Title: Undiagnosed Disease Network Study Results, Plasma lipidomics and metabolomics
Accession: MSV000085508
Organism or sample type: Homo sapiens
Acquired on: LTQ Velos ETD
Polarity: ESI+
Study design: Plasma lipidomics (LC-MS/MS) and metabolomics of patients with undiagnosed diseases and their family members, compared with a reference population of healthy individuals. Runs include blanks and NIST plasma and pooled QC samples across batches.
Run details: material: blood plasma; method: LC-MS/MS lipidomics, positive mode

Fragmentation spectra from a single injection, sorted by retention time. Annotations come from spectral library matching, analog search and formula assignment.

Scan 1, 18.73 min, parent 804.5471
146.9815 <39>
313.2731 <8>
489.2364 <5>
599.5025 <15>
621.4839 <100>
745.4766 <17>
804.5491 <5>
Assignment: C44H80NNaO8P+; most likely C44H80NO8P as [M+Na]+. No structure assigned. Class: Glycerophospholipids.
Peak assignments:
146.9815 C2H5NaO4P+
313.2731 C19H37O3+
489.2364 C25H39NaO6P+
599.5025 C39H67O4+
745.4766 C41H71NaO8P+ (C3H9N lost)
804.5491 precursor

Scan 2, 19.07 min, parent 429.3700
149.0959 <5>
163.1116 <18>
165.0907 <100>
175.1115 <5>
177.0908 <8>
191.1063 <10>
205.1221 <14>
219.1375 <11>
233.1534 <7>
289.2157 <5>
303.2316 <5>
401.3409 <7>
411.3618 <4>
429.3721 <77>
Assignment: Composition C29H49O2+; not identified further. Class: Prenol lipids.
Peak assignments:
149.0959 C10H13O+
163.1116 C11H15O+
165.0907 C10H13O2+
175.1115 C12H15O+
177.0908 C11H13O2+
191.1063 C12H15O2+
205.1221 C13H17O2+
219.1375 C14H19O2+
233.1534 C15H21O2+ (C14H28 lost)
289.2157 C19H29O2+ (C10H20 lost)
303.2316 C20H31O2+ (C9H18 lost)
401.3409 C27H45O2+ (C2H4 lost)
411.3618 C29H47O+ (H2O lost)
429.3721 precursor

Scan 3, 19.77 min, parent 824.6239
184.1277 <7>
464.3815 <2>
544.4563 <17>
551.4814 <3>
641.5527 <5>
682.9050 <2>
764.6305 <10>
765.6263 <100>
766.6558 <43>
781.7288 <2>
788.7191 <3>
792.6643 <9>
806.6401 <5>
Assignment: No annotation.

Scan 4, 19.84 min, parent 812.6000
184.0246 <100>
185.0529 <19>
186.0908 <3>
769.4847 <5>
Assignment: Unknown.

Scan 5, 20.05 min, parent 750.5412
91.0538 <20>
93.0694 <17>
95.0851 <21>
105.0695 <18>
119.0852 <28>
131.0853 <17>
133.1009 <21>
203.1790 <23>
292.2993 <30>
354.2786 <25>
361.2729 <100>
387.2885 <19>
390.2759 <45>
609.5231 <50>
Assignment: C43H77NO7P+; most likely C43H76NO7P as [M+H]+. No structure assigned. Class: Glycerophospholipids.
Peak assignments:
91.0538 C7H7+
93.0694 C7H9+
95.0851 C7H11+
105.0695 C8H9+
119.0852 C9H11+
131.0853 C10H11+
133.1009 C10H13+
203.1790 C15H23+
292.2993 C20H38N+
354.2786 C24H36NO+
361.2729 C23H37O3+
387.2885 C25H39O3+
390.2759 C20H41NO4P+
609.5231 C41H69O3+ (C2H8NO4P lost)

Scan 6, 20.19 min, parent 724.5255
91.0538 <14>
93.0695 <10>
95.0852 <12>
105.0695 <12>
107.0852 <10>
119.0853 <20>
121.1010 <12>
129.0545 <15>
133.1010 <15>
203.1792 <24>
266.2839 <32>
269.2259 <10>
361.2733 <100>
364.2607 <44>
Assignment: Composition C41H75NO7P+; not identified further. Class: Glycerophospholipids.
Peak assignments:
91.0538 C7H7+
93.0695 C7H9+
95.0852 C7H11+
105.0695 C8H9+
107.0852 C8H11+
119.0853 C9H11+
121.1010 C9H13+
129.0545 C6H9O3+
133.1010 C10H13+
203.1792 C15H23+
266.2839 C18H36N+
269.2259 C20H29+
361.2733 C23H37O3+
364.2607 C18H39NO4P+

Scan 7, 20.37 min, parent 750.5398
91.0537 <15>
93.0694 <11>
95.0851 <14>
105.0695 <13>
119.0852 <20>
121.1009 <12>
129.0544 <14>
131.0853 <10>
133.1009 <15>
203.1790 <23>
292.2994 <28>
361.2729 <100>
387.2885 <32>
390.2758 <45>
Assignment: Composition C43H77NO7P+; not identified further. Class: Glycerophospholipids.
Peak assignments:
91.0537 C7H7+
93.0694 C7H9+
95.0851 C7H11+
105.0695 C8H9+
119.0852 C9H11+
121.1009 C9H13+
129.0544 C6H9O3+
131.0853 C10H11+
133.1009 C10H13+
203.1790 C15H23+
292.2994 C20H38N+
361.2729 C23H37O3+
387.2885 C25H39O3+
390.2758 C20H41NO4P+

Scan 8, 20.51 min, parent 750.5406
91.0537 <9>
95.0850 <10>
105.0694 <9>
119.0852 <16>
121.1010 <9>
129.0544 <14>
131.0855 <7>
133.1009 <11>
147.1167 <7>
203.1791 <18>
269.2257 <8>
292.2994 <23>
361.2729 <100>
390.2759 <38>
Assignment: Composition C43H77NO7P+; not identified further. Class: Glycerophospholipids.
Peak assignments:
91.0537 C7H7+
95.0850 C7H11+
105.0694 C8H9+
119.0852 C9H11+
121.1010 C9H13+
129.0544 C6H9O3+
131.0855 C10H11+
133.1009 C10H13+
147.1167 C11H15+
203.1791 C15H23+
269.2257 C20H29+
292.2994 C20H38N+
361.2729 C23H37O3+
390.2759 C20H41NO4P+

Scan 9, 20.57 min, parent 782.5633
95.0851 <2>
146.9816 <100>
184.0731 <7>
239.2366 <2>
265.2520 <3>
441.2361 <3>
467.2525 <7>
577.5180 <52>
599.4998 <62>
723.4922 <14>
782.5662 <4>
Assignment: [M+Na]+ of PC 34:1, C42H82NO8P.
Peak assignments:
146.9816 C2H5NaO4P+
467.2525 C23H41NaO6P+
577.5180 C37H69O4+
723.4922 C39H73NaO8P+ (C3H9N lost)
782.5662 precursor

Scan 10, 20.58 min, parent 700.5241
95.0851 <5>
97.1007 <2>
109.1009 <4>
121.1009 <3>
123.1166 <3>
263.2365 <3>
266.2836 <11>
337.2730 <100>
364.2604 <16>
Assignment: Lipid PE O-34:3 (C39H74NO7P, [M+H]+), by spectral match. Compound class: ether phosphatidylethanolamine.
Peak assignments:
95.0851 C7H11+
97.1007 C7H13+
109.1009 C8H13+
121.1009 C9H13+
123.1166 C9H15+
263.2365 C18H31O+
266.2836 C18H36N+
337.2730 C21H37O3+
364.2604 C18H39NO4P+

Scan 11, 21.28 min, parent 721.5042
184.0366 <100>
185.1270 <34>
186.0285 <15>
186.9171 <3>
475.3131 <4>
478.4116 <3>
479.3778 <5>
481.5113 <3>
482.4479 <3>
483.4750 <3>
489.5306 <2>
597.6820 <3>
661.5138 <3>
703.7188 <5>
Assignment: No confident match or formula.

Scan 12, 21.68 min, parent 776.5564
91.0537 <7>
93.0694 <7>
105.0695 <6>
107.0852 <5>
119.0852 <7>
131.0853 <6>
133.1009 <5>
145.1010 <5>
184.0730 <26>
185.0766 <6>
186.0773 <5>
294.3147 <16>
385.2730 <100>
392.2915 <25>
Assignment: Composition C45H79NO7P+; not identified further. Class: Glycerophospholipids.
Peak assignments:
91.0537 C7H7+
93.0694 C7H9+
105.0695 C8H9+
107.0852 C8H11+
119.0852 C9H11+
131.0853 C10H11+
133.1009 C10H13+
145.1010 C11H13+
184.0730 C5H15NO4P+
294.3147 C20H40N+
385.2730 C25H37O3+
392.2915 C20H43NO4P+

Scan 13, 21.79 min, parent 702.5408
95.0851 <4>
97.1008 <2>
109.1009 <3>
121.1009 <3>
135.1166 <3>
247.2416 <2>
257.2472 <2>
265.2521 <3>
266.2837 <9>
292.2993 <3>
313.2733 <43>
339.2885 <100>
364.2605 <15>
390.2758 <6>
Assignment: Composition C39H77NO7P+; not identified further. Class: Glycerophospholipids.
Peak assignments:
95.0851 C7H11+
266.2837 C18H36N+
313.2733 C19H37O3+
339.2885 C21H39O3+
364.2605 C18H39NO4P+
390.2758 C20H41NO4P+

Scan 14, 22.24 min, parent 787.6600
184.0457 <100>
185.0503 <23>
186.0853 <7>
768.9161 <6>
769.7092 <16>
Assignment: Not annotated.

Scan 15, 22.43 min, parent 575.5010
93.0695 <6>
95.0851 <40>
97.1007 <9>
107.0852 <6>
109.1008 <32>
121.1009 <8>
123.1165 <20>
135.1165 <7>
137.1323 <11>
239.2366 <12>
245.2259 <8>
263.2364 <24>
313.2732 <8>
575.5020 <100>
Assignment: Composition C37H67O4+; not identified further. Class: Glycerolipids.
Peak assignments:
93.0695 C7H9+
95.0851 C7H11+
97.1007 C7H13+
107.0852 C8H11+
109.1008 C8H13+
121.1009 C9H13+
123.1165 C9H15+
135.1165 C10H15+
137.1323 C10H17+
239.2366 C16H31O+
245.2259 C18H29+
263.2364 C18H31O+
313.2732 C19H37O3+
575.5020 precursor

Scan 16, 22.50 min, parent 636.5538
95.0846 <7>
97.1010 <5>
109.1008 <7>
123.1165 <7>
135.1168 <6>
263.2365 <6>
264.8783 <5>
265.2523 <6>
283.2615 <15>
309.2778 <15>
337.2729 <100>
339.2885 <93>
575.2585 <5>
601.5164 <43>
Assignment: Head-group and chain ions give diacylglycerol: DG 18:1_18:2, C39H70O5, [M+NH4]+.
Peak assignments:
95.0846 C7H11+
97.1010 C7H13+
109.1008 C8H13+
123.1165 C9H15+
135.1168 C10H15+
263.2365 C18H31O+
265.2523 C18H33O+
283.2615 C18H35O2+
309.2778 C20H37O2+
337.2729 C21H37O3+
339.2885 C21H39O3+
601.5164 C39H69O4+ (H2O + NH3 lost)

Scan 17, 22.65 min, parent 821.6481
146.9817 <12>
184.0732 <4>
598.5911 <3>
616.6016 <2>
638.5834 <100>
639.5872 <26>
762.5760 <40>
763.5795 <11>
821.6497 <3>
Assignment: C46H91N2NaO6P+; most likely C46H91N2O6P as [M+Na]+. No structure assigned. Class: Sphingolipids.
Peak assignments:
146.9817 C2H5NaO4P+
762.5760 C43H82NNaO6P+ (C3H9N lost)
821.6497 precursor

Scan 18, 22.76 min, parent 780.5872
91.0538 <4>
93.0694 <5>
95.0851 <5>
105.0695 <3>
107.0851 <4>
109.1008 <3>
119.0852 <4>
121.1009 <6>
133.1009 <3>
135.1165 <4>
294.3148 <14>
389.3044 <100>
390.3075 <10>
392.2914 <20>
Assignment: Composition C45H83NO7P+; not identified further. Class: Glycerophospholipids.
Peak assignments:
93.0694 C7H9+
95.0851 C7H11+
107.0851 C8H11+
119.0852 C9H11+
121.1009 C9H13+
294.3148 C20H40N+
389.3044 C25H41O3+
392.2914 C20H43NO4P+

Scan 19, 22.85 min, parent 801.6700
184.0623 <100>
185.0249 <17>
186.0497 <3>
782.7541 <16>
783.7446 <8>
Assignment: Unknown.

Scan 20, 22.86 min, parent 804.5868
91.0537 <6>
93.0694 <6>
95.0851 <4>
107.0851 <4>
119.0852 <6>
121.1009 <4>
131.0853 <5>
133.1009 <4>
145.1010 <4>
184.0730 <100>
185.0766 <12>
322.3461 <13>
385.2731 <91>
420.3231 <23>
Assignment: Composition C47H83NO7P+; not identified further. Class: Glycerophospholipids.
Peak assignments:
91.0537 C7H7+
93.0694 C7H9+
107.0851 C8H11+
119.0852 C9H11+
131.0853 C10H11+
133.1009 C10H13+
184.0730 C5H15NO4P+
322.3461 C22H44N+
385.2731 C25H37O3+
420.3231 C22H47NO4P+

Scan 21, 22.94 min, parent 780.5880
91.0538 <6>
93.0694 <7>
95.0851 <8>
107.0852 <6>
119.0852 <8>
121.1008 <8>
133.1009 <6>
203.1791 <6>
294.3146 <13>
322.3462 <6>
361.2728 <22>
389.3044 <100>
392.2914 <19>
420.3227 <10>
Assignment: Composition C45H83NO7P+; not identified further. Class: Glycerophospholipids.
Peak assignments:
91.0538 C7H7+
93.0694 C7H9+
95.0851 C7H11+
107.0852 C8H11+
119.0852 C9H11+
121.1008 C9H13+
133.1009 C10H13+
203.1791 C15H23+
294.3146 C20H40N+
322.3462 C22H44N+
361.2728 C23H37O3+
389.3044 C25H41O3+
392.2914 C20H43NO4P+
420.3227 C22H47NO4P+

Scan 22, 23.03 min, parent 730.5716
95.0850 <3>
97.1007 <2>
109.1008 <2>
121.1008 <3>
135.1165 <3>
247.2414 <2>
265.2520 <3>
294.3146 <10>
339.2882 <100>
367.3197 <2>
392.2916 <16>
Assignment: Composition C41H81NO7P+; not identified further. Class: Glycerophospholipids.
Peak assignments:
294.3146 C20H40N+
339.2882 C21H39O3+
392.2916 C20H43NO4P+

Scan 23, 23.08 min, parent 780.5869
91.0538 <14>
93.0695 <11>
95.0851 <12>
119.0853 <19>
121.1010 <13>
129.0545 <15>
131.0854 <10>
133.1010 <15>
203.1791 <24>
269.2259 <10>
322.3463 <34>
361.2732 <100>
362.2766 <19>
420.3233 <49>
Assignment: Composition C45H83NO7P+; not identified further. Class: Glycerophospholipids.
Peak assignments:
91.0538 C7H7+
93.0695 C7H9+
95.0851 C7H11+
119.0853 C9H11+
121.1010 C9H13+
129.0545 C6H9O3+
131.0854 C10H11+
133.1010 C10H13+
203.1791 C15H23+
269.2259 C20H29+
322.3463 C22H44N+
361.2732 C23H37O3+

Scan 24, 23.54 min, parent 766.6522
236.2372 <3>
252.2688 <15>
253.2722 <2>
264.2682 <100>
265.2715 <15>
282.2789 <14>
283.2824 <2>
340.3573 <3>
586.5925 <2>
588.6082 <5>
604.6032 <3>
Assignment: C46H88NO7+; most likely C46H89NO8 as [M+H-H2O]+. No structure assigned. Class: Sphingolipids.
Peak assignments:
252.2688 C17H34N+
264.2682 C18H34N+
282.2789 C18H36NO+
588.6082 C40H78NO+ (C6H10O6 lost)

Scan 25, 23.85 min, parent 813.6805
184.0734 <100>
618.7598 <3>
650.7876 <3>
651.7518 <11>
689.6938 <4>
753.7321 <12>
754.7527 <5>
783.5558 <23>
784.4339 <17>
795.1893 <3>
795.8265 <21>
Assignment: sphingomyelin; SM 42:2;O2; C47H93N2O6P; [M+H]+.
Peak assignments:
184.0734 C5H15NO4P+

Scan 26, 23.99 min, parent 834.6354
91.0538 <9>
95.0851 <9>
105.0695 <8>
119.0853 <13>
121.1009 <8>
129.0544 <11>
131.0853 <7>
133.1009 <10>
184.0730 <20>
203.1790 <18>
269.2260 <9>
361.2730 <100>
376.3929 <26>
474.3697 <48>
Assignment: Composition C49H89NO7P+; not identified further. Class: Glycerophospholipids.
Peak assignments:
91.0538 C7H7+
95.0851 C7H11+
105.0695 C8H9+
119.0853 C9H11+
121.1009 C9H13+
129.0544 C6H9O3+
131.0853 C10H11+
133.1009 C10H13+
184.0730 C5H15NO4P+
203.1790 C15H23+
269.2260 C20H29+
361.2730 C23H37O3+
376.3929 C26H50N+
474.3697 C26H53NO4P+

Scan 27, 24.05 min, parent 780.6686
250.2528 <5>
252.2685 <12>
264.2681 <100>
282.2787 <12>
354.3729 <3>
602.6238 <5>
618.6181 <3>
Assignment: C47H90NO7+; most likely C47H91NO8 as [M+H-H2O]+. No structure assigned. Class: Sphingolipids.
Peak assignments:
250.2528 C17H32N+
252.2685 C17H34N+
264.2681 C18H34N+
282.2787 C18H36NO+
602.6238 C41H80NO+ (C6H10O6 lost)

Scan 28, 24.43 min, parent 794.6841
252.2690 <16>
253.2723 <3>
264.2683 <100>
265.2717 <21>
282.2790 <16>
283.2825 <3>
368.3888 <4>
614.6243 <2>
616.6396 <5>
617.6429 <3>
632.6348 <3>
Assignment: C48H92NO7+; most likely C48H93NO8 as [M+H-H2O]+. No structure assigned. Class: Sphingolipids.
Peak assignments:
264.2683 C18H34N+
282.2790 C18H36NO+
616.6396 C42H82NO+ (C6H10O6 lost)

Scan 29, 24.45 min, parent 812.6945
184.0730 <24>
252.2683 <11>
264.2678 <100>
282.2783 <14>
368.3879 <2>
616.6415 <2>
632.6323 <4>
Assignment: Level 3: HexCer 18:1;O2/24:0 | C48H93NO8 | [M+H]+. Double-bond positions are not determined.
Peak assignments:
252.2683 C17H34N+
264.2678 C18H34N+
282.2783 C18H36NO+
632.6323 C42H82NO2+ (C6H12O6 lost)

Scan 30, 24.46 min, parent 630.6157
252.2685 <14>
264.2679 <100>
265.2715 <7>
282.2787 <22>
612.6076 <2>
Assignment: Head-group and chain ions give ceramide: Cer 18:1;O2/24:1, C42H81NO3, [M+H-H2O]+.
Peak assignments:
252.2685 C17H34N+
264.2679 C18H34N+
282.2787 C18H36NO+

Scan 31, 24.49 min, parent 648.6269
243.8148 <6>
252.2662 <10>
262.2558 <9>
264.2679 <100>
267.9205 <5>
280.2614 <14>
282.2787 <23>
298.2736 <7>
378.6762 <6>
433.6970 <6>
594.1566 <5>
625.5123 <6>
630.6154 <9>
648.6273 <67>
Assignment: [M+H]+ of Cer 18:1;O2/24:1, C42H81NO3 (rule-based lipid annotation).
Peak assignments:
264.2679 C18H34N+
282.2787 C18H36NO+
298.2736 C18H36NO2+
630.6154 C42H80NO2+ (H2O lost)
648.6273 precursor

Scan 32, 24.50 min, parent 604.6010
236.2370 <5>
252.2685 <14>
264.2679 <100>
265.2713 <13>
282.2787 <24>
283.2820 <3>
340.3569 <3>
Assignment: ceramide; Cer 18:1;O2/22:0; C40H79NO3; [M+H-H2O]+.
Peak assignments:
236.2370 C16H30N+
252.2685 C17H34N+
264.2679 C18H34N+
282.2787 C18H36NO+

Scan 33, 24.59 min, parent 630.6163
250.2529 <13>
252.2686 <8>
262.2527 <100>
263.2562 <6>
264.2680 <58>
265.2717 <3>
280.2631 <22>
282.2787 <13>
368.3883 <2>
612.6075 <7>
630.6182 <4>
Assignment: Fragments are those of a ceramide. Mass fits Cer 42:2;O2, C42H81NO3, as [M+H-H2O]+. Sum composition; the individual chains are not resolved.
Peak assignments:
250.2529 C17H32N+
252.2686 C17H34N+
262.2527 C18H32N+
264.2680 C18H34N+
280.2631 C18H34NO+
282.2787 C18H36NO+
612.6075 C42H78NO+ (H2O lost)
630.6182 precursor
